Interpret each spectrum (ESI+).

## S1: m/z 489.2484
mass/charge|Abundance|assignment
70.0647|7|C4H8N+
120.0804|13|C8H10N+
154.0737|3|
217.1333|4|
244.0934|3|
245.1281|100|C14H17N2O2+
246.1311|16|
What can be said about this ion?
The ion is C28H33N4O4+. Likely class: Carboxylic acids and derivatives. Confidence 1.00. Retention time: 4.3 min.

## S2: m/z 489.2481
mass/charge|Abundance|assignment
70.0648|8|C4H8N+
120.0804|14|C8H10N+
154.0740|4|
217.1335|5|C13H17N2O+
245.1282|100|C14H17N2O2+
246.1316|14|
Which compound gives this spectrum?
The ion is C28H33N4O4+. Likely class: Carboxylic acids and derivatives. Confidence 1.00. Retention time: 4.3 min.

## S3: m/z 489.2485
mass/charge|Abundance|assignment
70.0651|7|C4H8N+
120.0806|12|C8H10N+
154.0733|4|
217.1332|4|C13H17N2O+
245.1284|100|C14H17N2O2+
246.1316|14|
Which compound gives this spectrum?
The ion is C28H33N4O4+. Likely class: Carboxylic acids and derivatives. Confidence 1.00. Retention time: 4.3 min.

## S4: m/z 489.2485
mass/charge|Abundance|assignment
70.0650|7|C4H8N+
120.0806|12|C8H10N+
154.0733|3|
217.1333|3|
245.1280|100|C14H17N2O2+
246.1316|14|
Annotation?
The ion is C28H33N4O4+. Likely class: Carboxylic acids and derivatives. Confidence 1.00. Retention time: 4.5 min.

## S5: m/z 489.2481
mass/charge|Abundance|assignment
70.0649|7|C4H8N+
120.0803|13|C8H10N+
154.0735|3|
217.1329|4|
245.1278|100|C14H17N2O2+
246.1311|15|
Identity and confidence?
The ion is C28H33N4O4+. Likely class: Carboxylic acids and derivatives. Confidence 1.00. Retention time: 4.5 min.

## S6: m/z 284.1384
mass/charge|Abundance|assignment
130.0649|100|C9H8N+ indolylmethyl (quinolinium)
131.0681|14|
132.0810|7|C9H10N+
159.0901|4|
170.0579|7|
284.1388|27|C16H18N3O2+ precursor
What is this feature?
C16H17N3O2, seen as [M+H]+. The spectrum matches cyclo(L-Trp-L-Pro), O=C1NC(Cc2c[nH]c3ccccc23)C(=O)N2CCCC12 (MSI level 2). (Carboxylic acids and derivatives). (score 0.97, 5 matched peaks). Retention time: 4.5 min.

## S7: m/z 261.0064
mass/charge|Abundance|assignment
123.0260|16|C7H7S+
124.0337|25|C7H8S+•
138.0494|15|C8H10S+•
171.0288|18|C8H11S2+
184.0007|20|C8H8OS2+•
199.0243|69|C9H11OS2+
211.9961|55|C9H8O2S2+•
213.0035|24|C9H9O2S2+
217.0753|51|
219.0916|16|
227.0190|60|C10H11O2S2+
230.9600|46|C8H7O2S3+
245.9835|33|C9H10O2S3+•
261.0070|100|C10H13O2S3+ precursor
Identity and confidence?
The ion is C10H13O2S3+. Likely class: Organooxygen compounds. Confidence 1.00. Retention time: 4.6 min.

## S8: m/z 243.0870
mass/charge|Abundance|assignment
70.0657|6|
98.0598|9|
120.0806|23|
130.0648|6|C9H8N+
145.0757|16|C9H9N2+
154.0757|12|
170.0708|22|C10H8N3+
172.0867|58|C10H10N3+
173.0893|6|
198.0658|56|C11H8N3O+
199.0683|6|
200.0824|6|C11H10N3O+
216.0771|17|C11H10N3O2+
243.0879|100|C12H11N4O2+ precursor
Identity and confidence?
Level 3: C12H10N4O2 | [M+H]+ | lumichrome or isomer | Cc1cc2nc3[nH]c(=O)[nH]c(=O)c3nc2cc1C. Class: Organoheterocyclic compounds > Pteridines and derivatives. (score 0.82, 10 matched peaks). Retention time: 5.4 min.

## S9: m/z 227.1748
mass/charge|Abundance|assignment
69.0696|2|
72.0442|8|C3H6NO+
86.0961|76|C5H12N+
87.0993|5|
98.0964|6|C6H12N+
113.0343|3|
114.0906|14|C6H12NO+
154.1585|20|C10H20N+
155.1619|2|
182.1543|16|C11H20NO+
183.1566|2|
199.1805|19|C11H23N2O+
200.1838|2|
227.1748|100|C12H23N2O2+ precursor
Identity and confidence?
The ion is C12H23N2O2+. Likely class: Carboxylic acids and derivatives. Confidence 1.00. Retention time: 5.7 min.

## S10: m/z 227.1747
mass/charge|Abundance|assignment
72.0442|8|C3H6NO+
86.0962|86|C5H12N+
87.0986|4|
98.0962|4|C6H12N+
113.0344|3|C4H5N2O2+
114.0912|17|C6H12NO+
154.1588|22|C10H20N+
155.1616|3|
182.1539|20|C11H20NO+
199.1803|17|C11H23N2O+
227.1748|100|C12H23N2O2+ precursor
Annotation?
The ion is C12H23N2O2+. Likely class: Carboxylic acids and derivatives. Confidence 1.00. Retention time: 5.8 min.

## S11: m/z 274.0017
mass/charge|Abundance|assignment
174.1483|11|
179.9932|26|C8H6NS2+
189.0543|26|
207.9882|24|C9H6NOS2+
208.9966|22|C9H7NOS2+•
211.0121|46|C9H9NOS2+•
222.0332|12|
223.0117|100|C10H9NOS2+•
224.0146|10|
240.9679|46|C9H7NOS3+•
255.0143|43|
255.9919|82|C10H10NOS3+
256.9951|11|
274.0022|76|C10H12NO2S3+ precursor
Best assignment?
Likely formula C10H11NO2S3 ([M+H]+, ion C10H12NO2S3+). Confidence 0.92. Retention time: 6.3 min.

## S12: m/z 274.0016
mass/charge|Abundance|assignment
179.9940|24|C8H6NS2+
189.0551|11|
195.9875|10|C8H6NOS2+
207.9884|27|C9H6NOS2+
208.9954|22|C9H7NOS2+•
211.0120|47|C9H9NOS2+•
223.0119|98|C10H9NOS2+•
224.0150|11|
239.9611|10|C9H6NOS3+
240.9679|48|C9H7NOS3+•
255.0145|20|
255.9918|100|C10H10NOS3+
256.9945|17|
274.0024|85|C10H12NO2S3+ precursor
What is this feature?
Likely formula C10H11NO2S3 ([M+H]+, ion C10H12NO2S3+). Confidence 0.92. Retention time: 6.3 min.

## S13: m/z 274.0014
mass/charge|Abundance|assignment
179.9930|18|C8H6NS2+
181.0000|11|C8H7NS2+•
195.9886|9|C8H6NOS2+
207.9880|25|C9H6NOS2+
208.9952|19|C9H7NOS2+•
211.0112|38|C9H9NOS2+•
223.0116|88|C10H9NOS2+•
224.0152|11|
239.9603|14|C9H6NOS3+
240.9682|55|C9H7NOS3+•
255.9915|100|C10H10NOS3+
256.9947|11|
257.9878|12|
274.0022|84|C10H12NO2S3+ precursor
Annotation?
Likely formula C10H11NO2S3 ([M+H]+, ion C10H12NO2S3+). Confidence 0.92. Retention time: 6.4 min.

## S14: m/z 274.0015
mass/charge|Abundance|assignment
181.0009|8|C8H7NS2+•
183.9881|12|C7H6NOS2+
184.9957|20|C7H7NOS2+•
198.0040|16|C8H8NOS2+
215.9604|12|C7H6NOS3+
216.9678|20|C7H7NOS3+•
225.9991|8|C9H8NO2S2+
230.9833|9|C8H9NOS3+•
231.9908|16|C8H10NOS3+
239.9598|9|C9H6NOS3+
240.9680|38|C9H7NOS3+•
255.9916|52|C10H10NOS3+
256.9950|8|
274.0018|100|C10H12NO2S3+ precursor
Annotation?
7-hydroxy-5,8-bis(methylsulanyl)-4H-1,4-benzothiazin-3-one, C10H11NO2S3, [M+H]+, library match (level 2). SMILES CSc1cc(O)c(SC)c2c1NC(=O)CS2. Belongs to Organoheterocyclic compounds / Benzothiazines. Retention time: 6.6 min.

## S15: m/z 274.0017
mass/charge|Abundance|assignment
181.0017|8|C8H7NS2+•
183.9883|11|C7H6NOS2+
184.9957|17|C7H7NOS2+•
198.0041|15|C8H8NOS2+
215.9605|11|C7H6NOS3+
216.9686|16|C7H7NOS3+•
227.0061|7|C9H9NO2S2+•
230.9841|10|C8H9NOS3+•
231.9918|18|C8H10NOS3+
239.9602|10|C9H6NOS3+
240.9683|36|C9H7NOS3+•
255.9917|52|C10H10NOS3+
256.9948|8|
274.0021|100|C10H12NO2S3+ precursor
Best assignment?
Neutral formula C10H11NO2S3 ([M+H]+); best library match 7-hydroxy-5,8-bis(methylsulanyl)-4H-1,4-benzothiazin-3-one, SMILES CSc1cc(O)c(SC)c2c1NC(=O)CS2. Compound class: Benzothiazines. Retention time: 6.6 min.

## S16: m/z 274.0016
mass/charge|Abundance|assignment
181.0009|11|C8H7NS2+•
183.9885|11|C7H6NOS2+
184.9962|19|C7H7NOS2+•
198.0043|17|C8H8NOS2+
215.9609|12|C7H6NOS3+
216.9679|17|C7H7NOS3+•
225.9989|8|C9H8NO2S2+
230.9835|9|C8H9NOS3+•
231.9912|16|C8H10NOS3+
239.9605|9|C9H6NOS3+
240.9682|45|C9H7NOS3+•
255.9916|65|C10H10NOS3+
256.9943|10|
274.0021|100|C10H12NO2S3+ precursor
Annotation?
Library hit: 7-hydroxy-5,8-bis(methylsulanyl)-4H-1,4-benzothiazin-3-one; C10H11NO2S3; [M+H]+; S(C)c1c(O)cc(SC)c2c1SCC(=O)N2. (Benzothiazines). Retention time: 6.6 min.

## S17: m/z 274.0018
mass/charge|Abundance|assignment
183.9881|13|C7H6NOS2+
184.9958|15|C7H7NOS2+•
194.0265|10|C9H8NO2S+
198.0036|17|C8H8NOS2+
215.9602|10|C7H6NOS3+
216.9680|14|C7H7NOS3+•
225.9988|16|C9H8NO2S2+
227.0057|10|C9H9NO2S2+•
229.9756|8|C8H8NOS3+
230.9829|8|C8H9NOS3+•
231.9909|9|C8H10NOS3+
240.9679|10|C9H7NOS3+•
255.9909|8|C10H10NOS3+
274.0016|100|C10H12NO2S3+ precursor
Annotation?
C10H11NO2S3, [M+H]+: 7-hydroxy-5,8-bis(methylsulanyl)-4H-1,4-benzothiazin-3-one or an isomer (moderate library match). CSc1cc(O)c(SC)c2c1NC(=O)CS2. Compound class: Organoheterocyclic compounds / Benzothiazines. Retention time: 6.8 min.

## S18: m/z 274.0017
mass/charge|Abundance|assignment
183.9881|12|C7H6NOS2+
184.9960|11|C7H7NOS2+•
194.0260|11|C9H8NO2S+
198.0038|19|C8H8NOS2+
211.9826|8|C8H6NO2S2+
215.9607|8|C7H6NOS3+
216.9674|12|C7H7NOS3+•
225.9987|16|C9H8NO2S2+
227.0059|11|C9H9NO2S2+•
229.9758|8|C8H8NOS3+
230.9834|8|C8H9NOS3+•
240.9682|10|C9H7NOS3+•
255.9917|7|C10H10NOS3+
274.0020|100|C10H12NO2S3+ precursor
Which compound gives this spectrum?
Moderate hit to 7-hydroxy-5,8-bis(methylsulanyl)-4H-1,4-benzothiazin-3-one, CSc1cc(O)c(SC)c2c1NC(=O)CS2; C10H11NO2S3 as [M+H]+. The formula is firmer than the structure. Belongs to Benzothiazines. Retention time: 6.8 min.

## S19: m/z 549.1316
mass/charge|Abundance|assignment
123.0666|8|
199.0237|27|
211.9965|11|
227.0197|21|
245.9825|10|
261.0064|36|
291.1448|100|
441.1067|8|
469.0986|10|
473.0749|8|C15H12F3N8O7+
501.0715|17|C16H12F3N8O8+
531.1182|21|C18H18F3N8O8+
532.1250|6|
549.1316|95|C18H20F3N8O9+ precursor
Identity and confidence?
C18H20F3N8O9+ fits the precursor and fragments; [M+H]+ of C18H19F3N8O9. Structure not assigned. Retention time: 6.9 min.

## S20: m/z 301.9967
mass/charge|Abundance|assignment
179.9934|10|C8H6NS2+
190.0324|12|C10H8NOS+
207.9881|14|C9H6NOS2+
208.9964|34|C9H7NOS2+•
210.0037|22|C9H8NOS2+
212.0197|10|C9H10NOS2+
222.0043|86|C10H8NOS2+
223.0097|21|
240.9688|9|
255.9913|100|C10H10NOS3+
256.9953|13|
257.9871|9|
283.9860|23|C11H10NO2S3+
301.9969|16|C11H12NO3S3+ precursor
Identity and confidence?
Likely formula C11H11NO3S3 ([M+H]+, ion C11H12NO3S3+). Confidence 0.98. Retention time: 7.2 min.

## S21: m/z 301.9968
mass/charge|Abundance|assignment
179.9933|14|C8H6NS2+
207.9876|15|C9H6NOS2+
208.9958|36|C9H7NOS2+•
210.0031|19|C9H8NOS2+
212.0194|10|C9H10NOS2+
222.0039|95|C10H8NOS2+
223.0096|25|
224.0006|9|
240.9677|11|C9H7NOS3+•
255.9915|100|C10H10NOS3+
256.9940|12|
257.9881|10|
283.9858|18|C11H10NO2S3+
301.9971|17|C11H12NO3S3+ precursor
What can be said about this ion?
Likely formula C11H11NO3S3 ([M+H]+, ion C11H12NO3S3+). Confidence 0.98. Retention time: 7.2 min.

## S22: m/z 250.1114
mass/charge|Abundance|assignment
69.0694|3|
109.0506|3|
134.0459|44|C5H4N5+
135.0500|4|
165.0227|16|C6H5N4S+
167.0250|4|
182.0491|96|C6H8N5S+
183.0511|8|
184.0465|4|
194.0495|8|C7H8N5S+
250.1119|100|C11H16N5S+ precursor
Annotation?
Likely formula C11H15N5S ([M+H]+, ion C11H16N5S+). Likely class: Imidazopyrimidines. Confidence 0.98. Retention time: 7.2 min.
Candidates for C11H15N5S [M+H]+, with the chance of each: N-(3-methylbut-2-enyl)-2-methylsulfanyl-7H-purin-6-amine, CSc1nc(NCC=C(C)C)c2[nH]cnc2n1, p=34%; not listed, p=66%

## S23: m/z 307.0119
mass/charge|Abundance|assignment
123.0268|6|
171.0296|9|C8H11S2+
183.9895|9|
199.0248|38|C9H11OS2+
200.0277|5|
211.9956|41|C9H8O2S2+•
213.0026|12|C9H9O2S2+
227.0190|15|C10H11O2S2+
230.9604|10|C8H7O2S3+
245.9828|23|C9H10O2S3+•
259.9856|8|
261.0066|100|C10H13O2S3+
262.0095|12|
263.0030|11|
Annotation?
Level 2: C11H14O4S3 | [M+H]+ | CSc1c(O)c(SC)c(SC)c(O)c1CC(=O)O. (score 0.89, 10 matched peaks). Retention time: 7.2 min.

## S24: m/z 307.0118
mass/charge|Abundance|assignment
171.0290|9|C8H11S2+
184.0005|5|
197.9817|6|
199.0242|30|C9H11OS2+
211.9956|31|C9H8O2S2+•
213.0032|11|C9H9O2S2+
214.0102|6|
227.0196|16|C10H11O2S2+
230.9607|8|C8H7O2S3+
245.9842|20|C9H10O2S3+•
261.0070|100|C10H13O2S3+
262.0096|15|
263.0028|9|
289.0039|6|
Which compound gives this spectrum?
Level 2: C11H14O4S3 | [M+H]+ | CSc1c(O)c(SC)c(SC)c(O)c1CC(=O)O. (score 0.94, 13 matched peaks). Retention time: 7.2 min.

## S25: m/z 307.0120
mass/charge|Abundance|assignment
138.0495|6|
171.0298|7|C8H11S2+
184.0008|7|
199.0241|38|C9H11OS2+
211.9959|31|C9H8O2S2+•
213.0027|9|C9H9O2S2+
214.0120|6|
227.0192|13|C10H11O2S2+
230.9597|8|C8H7O2S3+
245.9835|19|C9H10O2S3+•
261.0073|100|C10H13O2S3+
262.0093|10|
263.0027|13|
289.0034|6|C11H13O3S3+
What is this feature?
C11H14O4S3, [M+H]+, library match (level 2). SMILES CSc1c(O)c(SC)c(SC)c(O)c1CC(=O)O. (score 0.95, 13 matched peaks). Retention time: 7.3 min.

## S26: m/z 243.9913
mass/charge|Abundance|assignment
98.0601|4|C5H8NO+
120.0803|7|C8H10N+
152.0169|5|C7H6NOS+
164.0160|5|C8H6NOS+
181.9723|4|C7H4NOS2+
185.9503|9|C6H4NS3+
196.9947|8|
213.9446|81|C7H4NOS3+
214.9490|7|
215.9393|6|
228.9684|44|C8H7NOS3+•
229.9718|6|
230.9642|5|
243.9916|100|C9H10NOS3+ precursor
Which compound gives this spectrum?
Likely formula C9H9NOS3 ([M+H]+, ion C9H10NOS3+). Confidence 0.99. Retention time: 7.3 min.
Candidates for C9H9NOS3 [M+H]+, with the chance of each: CSc1nc2ccc(O)c(SC)c2s1 (in silico), p=8%; CSc1cc(O)c2nc(SC)sc2c1 (in silico), p=5%; CSc1nc2c(SC)cc(O)cc2s1 (in silico), p=3%; not listed, p=84%

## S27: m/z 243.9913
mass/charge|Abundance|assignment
152.0167|5|C7H6NOS+
164.0159|3|
181.9734|5|C7H4NOS2+
185.9498|6|C6H4NS3+
195.9888|2|
196.9963|6|
213.9448|75|C7H4NOS3+
214.9466|8|
214.9846|3|
215.9409|8|
228.9682|40|C8H7NOS3+•
229.9697|4|
230.9645|6|
243.9918|100|C9H10NOS3+ precursor
What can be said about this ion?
Likely formula C9H9NOS3 ([M+H]+, ion C9H10NOS3+). Confidence 0.99. Retention time: 7.3 min.
Candidates for C9H9NOS3 [M+H]+, with the chance of each: CSc1nc2ccc(O)c(SC)c2s1 (in silico), p=8%; CSc1cc(O)c2nc(SC)sc2c1 (in silico), p=5%; CSc1nc2c(SC)cc(O)cc2s1 (in silico), p=3%; not listed, p=84%

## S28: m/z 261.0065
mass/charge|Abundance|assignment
123.0265|15|C7H7S+
124.0338|21|C7H8S+•
156.0061|10|C7H8S2+•
171.0290|16|C8H11S2+
184.0008|22|C8H8OS2+•
198.9886|12|C8H7O2S2+
199.0242|66|C9H11OS2+
211.9957|56|C9H8O2S2+•
213.0033|29|C9H9O2S2+
214.0093|11|
227.0194|71|C10H11O2S2+
230.9604|38|C8H7O2S3+
245.9833|28|C9H10O2S3+•
261.0077|100|C10H13O2S3+ precursor
What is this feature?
The ion is C10H13O2S3+. Likely class: Organooxygen compounds. Confidence 1.00. Retention time: 7.4 min.

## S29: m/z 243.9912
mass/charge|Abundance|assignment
152.0168|5|C7H6NOS+
164.0160|4|C8H6NOS+
181.9729|7|C7H4NOS2+
185.9496|9|C6H4NS3+
194.9798|2|
195.9878|5|C8H6NOS2+
196.9958|9|
213.9446|100|C7H4NOS3+
214.9476|9|
215.9407|9|
228.9680|56|C8H7NOS3+•
229.9710|6|
230.9647|6|
243.9913|89|C9H10NOS3+ precursor
Best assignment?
Likely formula C9H9NOS3 ([M+H]+, ion C9H10NOS3+). Confidence 0.99. Retention time: 7.6 min.
Candidates for C9H9NOS3 [M+H]+, with the chance of each: CSc1nc2ccc(O)c(SC)c2s1 (in silico), p=8%; CSc1cc(O)c2nc(SC)sc2c1 (in silico), p=5%; CSc1nc2c(SC)cc(O)cc2s1 (in silico), p=3%; not listed, p=84%

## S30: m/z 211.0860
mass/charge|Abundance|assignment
70.0653|3|
86.0966|3|
98.0597|2|
115.0539|4|
140.0487|3|
166.0648|3|C12H8N+
167.0602|10|C11H7N2+
168.0674|4|
169.0759|59|C11H9N2+
170.0787|7|
192.0672|3|
193.0755|52|C13H9N2+
194.0790|7|
211.0862|100|C13H11N2O+ precursor
Annotation?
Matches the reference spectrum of 1-acetyl beta carboline. Formula C13H10N2O, ion [M+H]+, structure CC(=O)c1nccc2c1[nH]c1ccccc12. (Alkaloids and derivatives > Harmala alkaloids). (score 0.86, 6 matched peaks). Retention time: 7.6 min.

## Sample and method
Species: Burkholderia
Acquired on: impact
Extract: ethyl acetate
Medium: LB
Time: 48 h
Strain: Burkholderia cenocepacia J2315
Dataset: Burkholderia trimethoprim LB
Tags: Burkholderia, Trimethoprim
